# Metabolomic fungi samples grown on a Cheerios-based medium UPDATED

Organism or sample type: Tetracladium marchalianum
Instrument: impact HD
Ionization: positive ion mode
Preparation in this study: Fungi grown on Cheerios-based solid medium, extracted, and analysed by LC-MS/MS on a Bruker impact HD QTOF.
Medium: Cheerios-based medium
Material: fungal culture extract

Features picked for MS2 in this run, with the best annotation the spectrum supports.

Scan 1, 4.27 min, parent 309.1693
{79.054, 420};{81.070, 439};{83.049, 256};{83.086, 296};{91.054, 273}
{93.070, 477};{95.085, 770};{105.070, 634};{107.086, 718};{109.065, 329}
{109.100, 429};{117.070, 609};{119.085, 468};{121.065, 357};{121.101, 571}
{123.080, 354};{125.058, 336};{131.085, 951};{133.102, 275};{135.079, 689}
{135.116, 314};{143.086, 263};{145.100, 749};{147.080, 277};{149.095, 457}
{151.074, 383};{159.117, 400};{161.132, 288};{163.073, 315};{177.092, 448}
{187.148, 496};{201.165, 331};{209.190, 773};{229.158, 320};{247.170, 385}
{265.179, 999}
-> Ion formula C17H25O5+; adduct and structure open. Confidence 0.99.
Assigned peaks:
79.054 C6H7+
81.070 C6H9+
83.049 C5H7O+
83.086 C6H11+
91.054 C7H7+
93.070 C7H9+
95.085 C7H11+
105.070 C8H9+
107.086 C8H11+
109.065 C7H9O+
109.100 C8H13+
117.070 C9H9+
119.085 C9H11+
121.065 C8H9O+
121.101 C9H13+
123.080 C8H11O+
131.085 C10H11+
133.102 C10H13+
135.079 C9H11O+
135.116 C10H15+
143.086 C11H11+
145.100 C11H13+
147.080 C10H11O+
149.095 C10H13O+
151.074 C9H11O2+
159.117 C12H15+
161.132 C12H17+
187.148 C14H19+
209.190 C14H25O+ loss of C3O4
229.158 C16H21O+ loss of CH4O4
265.179 C16H25O3+ loss of CO2

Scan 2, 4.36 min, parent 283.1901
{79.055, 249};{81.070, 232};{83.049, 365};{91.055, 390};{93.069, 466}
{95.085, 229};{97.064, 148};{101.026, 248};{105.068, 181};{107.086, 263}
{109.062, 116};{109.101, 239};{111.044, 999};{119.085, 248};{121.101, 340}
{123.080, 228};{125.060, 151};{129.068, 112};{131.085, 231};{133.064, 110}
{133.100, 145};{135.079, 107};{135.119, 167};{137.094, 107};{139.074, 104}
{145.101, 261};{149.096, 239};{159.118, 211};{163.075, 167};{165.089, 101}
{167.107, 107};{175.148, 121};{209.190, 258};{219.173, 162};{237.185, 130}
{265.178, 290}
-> Ion formula C16H27O4+; adduct and structure open. Confidence 0.99.
Assigned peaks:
79.055 C6H7+
81.070 C6H9+
83.049 C5H7O+
91.055 C7H7+
93.069 C7H9+
95.085 C7H11+
97.064 C6H9O+
109.101 C8H13+
111.044 C6H7O2+
119.085 C9H11+
121.101 C9H13+
123.080 C8H11O+
125.060 C7H9O2+
131.085 C10H11+
133.064 C9H9O+
133.100 C10H13+
135.079 C9H11O+
145.101 C11H13+
149.096 C10H13O+
175.148 C13H19+
209.190 C14H25O+ loss of C2H2O3
219.173 C15H23O+ loss of CH2O2 + H2O
237.185 C15H25O2+ loss of CH2O2

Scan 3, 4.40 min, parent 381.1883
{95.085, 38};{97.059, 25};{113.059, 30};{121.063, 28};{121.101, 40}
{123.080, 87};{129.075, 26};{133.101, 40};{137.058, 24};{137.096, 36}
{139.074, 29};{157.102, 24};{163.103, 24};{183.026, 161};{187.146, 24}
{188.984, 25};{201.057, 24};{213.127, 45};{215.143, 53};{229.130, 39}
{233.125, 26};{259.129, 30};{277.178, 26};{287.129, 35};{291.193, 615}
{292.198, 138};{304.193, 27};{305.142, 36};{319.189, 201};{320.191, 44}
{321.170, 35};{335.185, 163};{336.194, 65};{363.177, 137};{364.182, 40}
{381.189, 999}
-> Likely formula C18H30O7 ([M+Na]+, ion C18H30NaO7+). Confidence 0.95.
Assigned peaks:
95.085 C7H11+
113.059 C6H9O2+
121.063 C6H10NaO+
121.101 C9H13+
123.080 C8H11O+
133.101 C10H13+
137.096 C9H13O+
183.026 C6H8NaO5+
213.127 C15H17O+
215.143 C15H19O+
259.129 C14H20NaO3+
291.193 C16H28NaO3+ loss of C2H2O4
319.189 C17H28NaO4+ loss of CH2O3
321.170 C18H25O5+ loss of H5NaO2
363.177 C18H28NaO6+ loss of H2O
381.189 C18H30NaO7+ (precursor)

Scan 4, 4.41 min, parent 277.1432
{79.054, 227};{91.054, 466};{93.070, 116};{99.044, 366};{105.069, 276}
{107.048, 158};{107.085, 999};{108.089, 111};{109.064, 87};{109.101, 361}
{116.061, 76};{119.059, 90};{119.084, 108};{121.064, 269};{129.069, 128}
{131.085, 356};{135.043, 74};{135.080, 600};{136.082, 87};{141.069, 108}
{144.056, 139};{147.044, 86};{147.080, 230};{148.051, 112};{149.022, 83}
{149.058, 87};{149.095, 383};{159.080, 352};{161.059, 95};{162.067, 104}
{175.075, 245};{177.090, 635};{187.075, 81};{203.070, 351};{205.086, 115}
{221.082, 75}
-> Ion formula C16H21O4+; adduct and structure open. Confidence 1.00.
Assigned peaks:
79.054 C6H7+
91.054 C7H7+
93.070 C7H9+
99.044 C5H7O2+
105.069 C8H9+
107.085 C8H11+
109.064 C7H9O+
109.101 C8H13+
119.084 C9H11+
121.064 C8H9O+
129.069 C10H9+
131.085 C10H11+
135.043 C8H7O2+
135.080 C9H11O+
141.069 C11H9+
144.056 C10H8O+•
147.044 C9H7O2+
147.080 C10H11O+
149.095 C10H13O+
159.080 C11H11O+
161.059 C10H9O2+
162.067 C10H10O2+•
175.075 C11H11O2+
177.090 C11H13O2+
187.075 C12H11O2+ loss of C4H10O2
203.070 C12H11O3+ loss of C4H10O
205.086 C12H13O3+ loss of C4H8O

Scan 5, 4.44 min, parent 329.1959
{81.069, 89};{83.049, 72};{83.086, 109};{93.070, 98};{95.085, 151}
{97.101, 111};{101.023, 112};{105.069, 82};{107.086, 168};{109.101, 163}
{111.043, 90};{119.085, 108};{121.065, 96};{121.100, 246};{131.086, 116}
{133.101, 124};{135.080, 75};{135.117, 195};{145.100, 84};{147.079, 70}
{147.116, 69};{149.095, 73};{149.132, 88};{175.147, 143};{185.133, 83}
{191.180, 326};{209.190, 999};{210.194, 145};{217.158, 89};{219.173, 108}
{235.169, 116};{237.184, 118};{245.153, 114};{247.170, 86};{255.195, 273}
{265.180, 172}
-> Tentative: 2-[(1S)-1-carboxyundecyl]-5-oxotetrahydrofuran-2-carboxylic acid (C17H28O6, [M+H]+), CCCCCCCCCCC(C(=O)O)C1(C(=O)O)CCC(=O)O1, or a close isomer. Chain isomers are possible. Class: Organic acids and derivatives > Carboxylic acids and derivatives.
Assigned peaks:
81.069 C6H9+
83.049 C5H7O+
83.086 C6H11+
93.070 C7H9+
95.085 C7H11+
101.023 C4H5O3+
105.069 C8H9+
107.086 C8H11+
109.101 C8H13+
119.085 C9H11+
121.065 C8H9O+
121.100 C9H13+
131.086 C10H11+
135.080 C9H11O+
135.117 C10H15+
145.100 C11H13+
149.095 C10H13O+
191.180 C14H23+
209.190 C14H25O+
219.173 C15H23O+
237.184 C15H25O2+ loss of C2H4O4
255.195 C15H27O3+ loss of C2H2O3
265.180 C16H25O3+ loss of CH2O2 + H2O

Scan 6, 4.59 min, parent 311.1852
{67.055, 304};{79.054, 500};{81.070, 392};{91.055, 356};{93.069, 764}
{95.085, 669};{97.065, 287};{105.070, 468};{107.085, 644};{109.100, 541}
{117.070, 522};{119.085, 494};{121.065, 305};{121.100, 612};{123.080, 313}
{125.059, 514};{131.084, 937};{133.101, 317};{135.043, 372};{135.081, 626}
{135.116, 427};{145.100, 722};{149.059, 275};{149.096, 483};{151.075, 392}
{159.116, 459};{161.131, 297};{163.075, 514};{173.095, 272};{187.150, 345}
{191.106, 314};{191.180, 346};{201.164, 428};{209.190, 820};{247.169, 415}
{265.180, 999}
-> Ion formula C17H27O5+; adduct and structure open. Confidence 0.96.
Assigned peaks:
67.055 C5H7+
79.054 C6H7+
81.070 C6H9+
91.055 C7H7+
93.069 C7H9+
95.085 C7H11+
97.065 C6H9O+
105.070 C8H9+
107.085 C8H11+
109.100 C8H13+
117.070 C9H9+
119.085 C9H11+
121.065 C8H9O+
121.100 C9H13+
123.080 C8H11O+
125.059 C7H9O2+
133.101 C10H13+
135.043 C8H7O2+
135.081 C9H11O+
135.116 C10H15+
145.100 C11H13+
149.059 C9H9O2+
149.096 C10H13O+
151.075 C9H11O2+
159.116 C12H15+
163.075 C10H11O2+
191.106 C12H15O2+
201.164 C15H21+
209.190 C14H25O+
247.169 C16H23O2+ loss of CH2O2 + H2O
265.180 C16H25O3+ loss of CH2O2

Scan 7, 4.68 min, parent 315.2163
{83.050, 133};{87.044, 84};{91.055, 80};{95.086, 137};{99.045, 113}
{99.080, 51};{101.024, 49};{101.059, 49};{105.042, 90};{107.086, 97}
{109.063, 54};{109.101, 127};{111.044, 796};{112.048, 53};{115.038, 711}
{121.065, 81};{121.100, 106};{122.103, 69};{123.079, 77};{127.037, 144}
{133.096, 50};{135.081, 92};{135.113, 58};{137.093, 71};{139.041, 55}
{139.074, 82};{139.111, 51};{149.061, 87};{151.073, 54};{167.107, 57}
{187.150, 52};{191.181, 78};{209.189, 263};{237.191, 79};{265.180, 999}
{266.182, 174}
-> Ion formula C17H31O5+; adduct and structure open. Confidence 0.92.
Assigned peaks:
83.050 C5H7O+
87.044 C4H7O2+
95.086 C7H11+
99.080 C6H11O+
101.024 C4H5O3+
101.059 C5H9O2+
109.101 C8H13+
111.044 C6H7O2+
115.038 C5H7O3+
121.065 C8H9O+
135.081 C9H11O+
139.074 C8H11O2+
139.111 C9H15O+
209.189 C14H25O+
265.180 C16H25O3+ loss of CH6O2

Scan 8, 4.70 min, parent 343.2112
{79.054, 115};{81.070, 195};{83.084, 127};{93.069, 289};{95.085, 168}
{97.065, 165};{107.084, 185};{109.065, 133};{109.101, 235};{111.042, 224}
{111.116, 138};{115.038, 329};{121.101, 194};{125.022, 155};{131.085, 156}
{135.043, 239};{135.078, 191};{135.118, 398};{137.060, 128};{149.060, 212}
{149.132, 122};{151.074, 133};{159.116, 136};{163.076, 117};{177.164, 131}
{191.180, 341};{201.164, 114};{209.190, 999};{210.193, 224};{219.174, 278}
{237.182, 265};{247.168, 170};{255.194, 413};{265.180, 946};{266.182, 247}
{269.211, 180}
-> Likely formula C18H30O6 ([M+H]+, ion C18H31O6+). Confidence 0.92.
Assigned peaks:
79.054 C6H7+
81.070 C6H9+
83.084 C6H11+
95.085 C7H11+
97.065 C6H9O+
107.084 C8H11+
109.065 C7H9O+
109.101 C8H13+
111.116 C8H15+
121.101 C9H13+
125.022 C6H5O3+
131.085 C10H11+
135.043 C8H7O2+
149.060 C9H9O2+
149.132 C11H17+
151.074 C9H11O2+
159.116 C12H15+
163.076 C10H11O2+
177.164 C13H21+
201.164 C15H21+
209.190 C14H25O+
219.174 C15H23O+
247.168 C16H23O2+ loss of C2H8O4
255.194 C15H27O3+ loss of C3H4O3
265.180 C16H25O3+ loss of C2H6O3
269.211 C16H29O3+ loss of C2H2O3

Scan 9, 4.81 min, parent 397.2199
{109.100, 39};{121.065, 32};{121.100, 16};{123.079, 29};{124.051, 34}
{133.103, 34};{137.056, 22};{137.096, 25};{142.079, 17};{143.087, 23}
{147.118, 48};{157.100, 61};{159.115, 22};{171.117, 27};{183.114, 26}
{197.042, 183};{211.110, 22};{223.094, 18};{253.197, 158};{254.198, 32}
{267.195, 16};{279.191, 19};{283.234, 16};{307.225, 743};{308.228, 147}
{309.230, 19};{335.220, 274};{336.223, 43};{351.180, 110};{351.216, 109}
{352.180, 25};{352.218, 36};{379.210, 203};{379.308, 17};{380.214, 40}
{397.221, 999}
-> Likely formula C19H34O7 ([M+Na]+, ion C19H34NaO7+). Class: Carboxylic acids and derivatives. This ion alone may not settle the call. Confidence 0.90.
Assigned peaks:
109.100 C8H13+
121.065 C8H9O+
157.100 C12H13+
197.042 C7H10NaO5+
379.210 C19H32NaO6+ loss of H2O
397.221 C19H34NaO7+ (precursor)

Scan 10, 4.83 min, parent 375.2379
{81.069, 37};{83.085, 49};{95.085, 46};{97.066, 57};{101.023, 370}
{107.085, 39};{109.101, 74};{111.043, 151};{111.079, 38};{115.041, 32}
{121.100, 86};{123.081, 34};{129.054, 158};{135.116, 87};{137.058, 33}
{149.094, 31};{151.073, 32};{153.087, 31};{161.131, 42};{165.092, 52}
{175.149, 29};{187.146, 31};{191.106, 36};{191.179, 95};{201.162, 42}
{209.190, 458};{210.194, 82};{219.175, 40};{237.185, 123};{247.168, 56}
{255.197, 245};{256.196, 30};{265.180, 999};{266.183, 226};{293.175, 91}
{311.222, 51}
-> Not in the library, but it fragments like a known compound (CCCCCCCCCCC(C(=O)O)C(O)(CCC(=O)OC)C(=O)O) offset by +14.0157 = +CH2. Likely C19H34O7, observed as [M+H]+. Reads as one more CH2 (methylated form or homolog). Treat the relationship as a lead only.
Assigned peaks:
95.085 C7H11+
97.066 C6H9O+
101.023 C4H5O3+
107.085 C8H11+
109.101 C8H13+
111.043 C6H7O2+
111.079 C7H11O+
129.054 C6H9O3+
191.179 C14H23+
201.162 C15H21+
209.190 C14H25O+
237.185 C15H25O2+
247.168 C16H23O2+
265.180 C16H25O3+
293.175 C17H25O4+ loss of C2H10O3
311.222 C18H31O4+ loss of CH2O2 + H2O

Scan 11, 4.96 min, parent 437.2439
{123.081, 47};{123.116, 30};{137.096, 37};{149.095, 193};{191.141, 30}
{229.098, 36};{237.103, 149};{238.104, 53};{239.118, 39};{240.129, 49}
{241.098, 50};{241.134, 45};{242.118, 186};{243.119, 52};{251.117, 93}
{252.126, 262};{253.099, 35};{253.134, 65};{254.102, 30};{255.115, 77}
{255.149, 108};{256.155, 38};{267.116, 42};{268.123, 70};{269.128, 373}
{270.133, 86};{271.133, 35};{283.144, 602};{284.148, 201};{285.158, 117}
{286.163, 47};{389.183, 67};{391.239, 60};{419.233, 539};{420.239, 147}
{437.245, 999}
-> Ion formula C26H33N2O4+; adduct and structure open. Confidence 0.92.
Assigned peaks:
123.116 C9H15+
137.096 C9H13O+
149.095 C10H13O+
239.118 C15H15N2O+
241.098 C14H13N2O2+
242.118 C15H16NO2+
251.117 C16H15N2O+
252.126 C16H16N2O+•
253.134 C16H17N2O+
255.149 C16H19N2O+
269.128 C16H17N2O2+
283.144 C17H19N2O2+
285.158 C17H21N2O2+
389.183 C24H25N2O3+ loss of C2H8O
391.239 C25H31N2O2+ loss of CH2O2
419.233 C26H31N2O3+ loss of H2O
437.245 C26H33N2O4+ (precursor)

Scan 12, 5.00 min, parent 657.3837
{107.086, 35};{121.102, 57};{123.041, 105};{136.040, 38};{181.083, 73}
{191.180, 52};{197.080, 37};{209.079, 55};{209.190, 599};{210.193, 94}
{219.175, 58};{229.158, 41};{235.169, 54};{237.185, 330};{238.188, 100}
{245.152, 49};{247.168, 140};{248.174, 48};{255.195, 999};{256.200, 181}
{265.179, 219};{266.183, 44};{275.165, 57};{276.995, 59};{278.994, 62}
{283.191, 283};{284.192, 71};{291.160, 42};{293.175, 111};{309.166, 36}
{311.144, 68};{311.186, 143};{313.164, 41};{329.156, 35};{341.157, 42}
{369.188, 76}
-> Ion formula C34H57O12+; adduct and structure open. Confidence 0.93.
Assigned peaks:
121.102 C9H13+
191.180 C14H23+
209.079 C11H13O4+
209.190 C14H25O+
219.175 C15H23O+
229.158 C16H21O+
235.169 C15H23O2+
237.185 C15H25O2+
245.152 C16H21O2+
247.168 C16H23O2+
255.195 C15H27O3+
265.179 C16H25O3+
283.191 C16H27O4+
291.160 C17H23O4+
293.175 C17H25O4+
311.186 C17H27O5+
313.164 C16H25O6+
341.157 C17H25O7+
369.188 C19H29O7+
Candidates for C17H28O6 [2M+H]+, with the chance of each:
CCCCCCCCCCC(C(=O)O)C1(C(=O)O)CCC(=O)O1: 0.30
2-decyl-2-(5-oxooxolan-2-yl)propanedioic acid, CCCCCCCCCCC(C(=O)O)(C(=O)O)C1CCC(=O)O1: 0.04
2,16-dioxoheptadecanedioic acid, O=C(O)C(=O)CCCCCCCCCCCCCC(=O)C(=O)O: 0.03
other: 0.63

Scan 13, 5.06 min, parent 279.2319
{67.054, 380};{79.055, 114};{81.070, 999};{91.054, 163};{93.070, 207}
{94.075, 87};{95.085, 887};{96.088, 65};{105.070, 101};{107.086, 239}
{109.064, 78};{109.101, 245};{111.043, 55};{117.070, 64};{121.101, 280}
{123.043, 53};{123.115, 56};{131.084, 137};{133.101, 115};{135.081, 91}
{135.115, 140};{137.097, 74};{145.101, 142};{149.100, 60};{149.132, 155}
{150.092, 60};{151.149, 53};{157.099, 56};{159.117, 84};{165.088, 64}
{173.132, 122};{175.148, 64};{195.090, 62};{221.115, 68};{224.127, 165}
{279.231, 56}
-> Ion formula C18H31O2+; adduct and structure open. Class: Fatty Acyls. Confidence 1.00.
Assigned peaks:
67.054 C5H7+
79.055 C6H7+
81.070 C6H9+
91.054 C7H7+
93.070 C7H9+
95.085 C7H11+
105.070 C8H9+
107.086 C8H11+
109.064 C7H9O+
109.101 C8H13+
111.043 C6H7O2+
117.070 C9H9+
121.101 C9H13+
133.101 C10H13+
135.081 C9H11O+
145.101 C11H13+
149.132 C11H17+
151.149 C11H19+
175.148 C13H19+
279.231 C18H31O2+ (precursor)

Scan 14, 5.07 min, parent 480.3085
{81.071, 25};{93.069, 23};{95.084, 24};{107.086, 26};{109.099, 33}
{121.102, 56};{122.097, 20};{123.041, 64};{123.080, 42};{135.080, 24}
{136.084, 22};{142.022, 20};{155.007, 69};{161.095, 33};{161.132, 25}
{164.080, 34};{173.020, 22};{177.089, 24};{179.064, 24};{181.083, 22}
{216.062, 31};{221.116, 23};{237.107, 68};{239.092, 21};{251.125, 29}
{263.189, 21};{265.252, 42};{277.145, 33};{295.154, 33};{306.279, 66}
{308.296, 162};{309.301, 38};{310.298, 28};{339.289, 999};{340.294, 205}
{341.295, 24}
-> [M+H]+ of LPE 18:1, C23H46NO7P (rule-based lipid annotation).
Assigned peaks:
123.080 C8H11O+
265.252 C18H33O+
306.279 C20H36NO+
339.289 C21H39O3+

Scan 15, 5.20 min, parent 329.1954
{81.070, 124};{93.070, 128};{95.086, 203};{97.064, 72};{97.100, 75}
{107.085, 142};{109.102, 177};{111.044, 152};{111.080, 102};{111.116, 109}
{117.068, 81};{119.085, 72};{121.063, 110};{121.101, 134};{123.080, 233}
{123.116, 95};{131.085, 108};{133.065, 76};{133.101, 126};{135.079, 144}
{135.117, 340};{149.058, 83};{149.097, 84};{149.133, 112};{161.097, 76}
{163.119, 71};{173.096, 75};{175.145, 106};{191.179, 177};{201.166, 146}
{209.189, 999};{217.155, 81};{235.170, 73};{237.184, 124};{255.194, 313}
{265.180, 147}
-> [M+H]+ of C17H28O6: CCCCCCCCCCC(C(=O)O)C1(C(=O)O)CCC(=O)O1, or an isomer much like it. Confidence 0.90.
Assigned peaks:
81.070 C6H9+
93.070 C7H9+
95.086 C7H11+
97.064 C6H9O+
97.100 C7H13+
107.085 C8H11+
109.102 C8H13+
111.044 C6H7O2+
111.080 C7H11O+
111.116 C8H15+
119.085 C9H11+
121.101 C9H13+
123.080 C8H11O+
123.116 C9H15+
131.085 C10H11+
133.065 C9H9O+
133.101 C10H13+
135.117 C10H15+
149.058 C9H9O2+
149.097 C10H13O+
149.133 C11H17+
161.097 C11H13O+
173.096 C12H13O+
191.179 C14H23+
209.189 C14H25O+
235.170 C15H23O2+ loss of C2H6O4
237.184 C15H25O2+ loss of C2H4O4
255.194 C15H27O3+ loss of C2H2O3
265.180 C16H25O3+ loss of CH2O2 + H2O
Candidates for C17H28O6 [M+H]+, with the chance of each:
CCCCCCCCCCC(C(=O)O)C1(C(=O)O)CCC(=O)O1: 0.90
other: 0.10

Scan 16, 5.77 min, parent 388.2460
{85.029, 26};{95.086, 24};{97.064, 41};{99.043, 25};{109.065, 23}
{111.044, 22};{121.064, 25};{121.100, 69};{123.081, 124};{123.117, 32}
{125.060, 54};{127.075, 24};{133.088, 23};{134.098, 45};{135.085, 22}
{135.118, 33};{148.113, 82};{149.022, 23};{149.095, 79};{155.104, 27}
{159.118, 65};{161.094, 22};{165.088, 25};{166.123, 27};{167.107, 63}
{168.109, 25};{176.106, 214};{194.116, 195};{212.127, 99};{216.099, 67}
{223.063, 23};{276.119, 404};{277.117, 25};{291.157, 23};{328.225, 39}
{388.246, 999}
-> Ion formula C21H35NNaO4+; adduct and structure open. This ion alone may not settle the call. Confidence 0.96.
Assigned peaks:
85.029 C4H5O2+
95.086 C7H11+
97.064 C6H9O+
99.043 C5H7O2+
109.065 C7H9O+
111.044 C6H7O2+
121.064 C8H9O+
123.081 C8H11O+
123.117 C9H15+
125.060 C7H9O2+
127.075 C7H11O2+
149.095 C10H13O+
155.104 C7H16NaO2+
161.094 C9H14NaO+
165.088 C8H14NaO2+
166.123 C10H16NO+
176.106 C11H14NO+
194.116 C11H16NO2+
212.127 C11H18NO3+
216.099 C11H15NNaO2+
276.119 C13H19NNaO4+
328.225 C19H31NNaO2+ loss of C2H4O2
388.246 C21H35NNaO4+ (precursor)

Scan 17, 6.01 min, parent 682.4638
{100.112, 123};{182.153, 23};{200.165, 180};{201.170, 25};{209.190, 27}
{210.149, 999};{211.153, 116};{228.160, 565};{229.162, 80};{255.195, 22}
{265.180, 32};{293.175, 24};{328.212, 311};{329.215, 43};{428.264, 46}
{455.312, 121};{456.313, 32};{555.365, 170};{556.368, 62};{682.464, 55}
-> [M+H]+, C36H63N3O9, CCC(C)C1C(=O)OC(C(C)C)C(=O)N(C)C(C(C)CC)C(=O)OC(C(C)C)C(=O)N(C)C(C(C)CC)C(=O)OC(C(C)C)C(=O)N1C, Enniatin A [level 2] Isomers are not excluded. Belongs to Peptidomimetics.
Assigned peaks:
100.112 C6H14N+
182.153 C11H20NO+
200.165 C11H22NO2+
210.149 C12H20NO2+
228.160 C12H22NO3+
328.212 C17H30NO5+
428.264 C22H38NO7+
455.312 C24H43N2O6+
682.464 C36H64N3O9+ (precursor)

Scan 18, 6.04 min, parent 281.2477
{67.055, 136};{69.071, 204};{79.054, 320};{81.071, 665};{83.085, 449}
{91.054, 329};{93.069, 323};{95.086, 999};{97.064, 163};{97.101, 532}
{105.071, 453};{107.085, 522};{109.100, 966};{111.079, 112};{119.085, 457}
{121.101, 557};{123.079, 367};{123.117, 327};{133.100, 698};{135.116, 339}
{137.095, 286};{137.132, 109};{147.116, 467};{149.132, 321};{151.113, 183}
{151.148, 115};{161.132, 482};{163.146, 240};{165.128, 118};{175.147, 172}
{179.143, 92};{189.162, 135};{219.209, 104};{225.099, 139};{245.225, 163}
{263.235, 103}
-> Ion formula C18H33O2+; adduct and structure open. Class: Fatty Acyls. Confidence 1.00.
Assigned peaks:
67.055 C5H7+
79.054 C6H7+
81.071 C6H9+
83.085 C6H11+
91.054 C7H7+
93.069 C7H9+
95.086 C7H11+
97.064 C6H9O+
97.101 C7H13+
107.085 C8H11+
109.100 C8H13+
111.079 C7H11O+
119.085 C9H11+
121.101 C9H13+
123.079 C8H11O+
123.117 C9H15+
133.100 C10H13+
135.116 C10H15+
137.095 C9H13O+
137.132 C10H17+
147.116 C11H15+
149.132 C11H17+
151.148 C11H19+
165.128 C11H17O+
179.143 C12H19O+
245.225 C18H29+ loss of 2 H2O
263.235 C18H31O+ loss of H2O

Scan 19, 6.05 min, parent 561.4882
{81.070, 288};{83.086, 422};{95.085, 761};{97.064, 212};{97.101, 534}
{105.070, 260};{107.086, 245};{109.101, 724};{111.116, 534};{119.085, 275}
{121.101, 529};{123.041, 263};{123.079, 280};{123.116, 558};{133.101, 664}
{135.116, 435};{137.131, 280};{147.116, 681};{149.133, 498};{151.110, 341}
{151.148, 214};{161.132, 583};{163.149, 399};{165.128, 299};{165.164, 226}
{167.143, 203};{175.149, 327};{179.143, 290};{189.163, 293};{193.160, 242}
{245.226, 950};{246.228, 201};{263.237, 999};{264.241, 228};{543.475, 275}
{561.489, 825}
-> Ion formula C36H65O4+; adduct and structure open. Class: Fatty Acyls. Confidence 1.00.
Assigned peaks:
81.070 C6H9+
83.086 C6H11+
95.085 C7H11+
97.064 C6H9O+
97.101 C7H13+
105.070 C8H9+
107.086 C8H11+
109.101 C8H13+
111.116 C8H15+
119.085 C9H11+
121.101 C9H13+
123.079 C8H11O+
123.116 C9H15+
133.101 C10H13+
135.116 C10H15+
147.116 C11H15+
149.133 C11H17+
151.148 C11H19+
161.132 C12H17+
165.128 C11H17O+
165.164 C12H21+
167.143 C11H19O+
175.149 C13H19+
179.143 C12H19O+
189.163 C14H21+
245.226 C18H29+
263.237 C18H31O+
543.475 C36H63O3+ loss of H2O
561.489 C36H65O4+ (precursor)
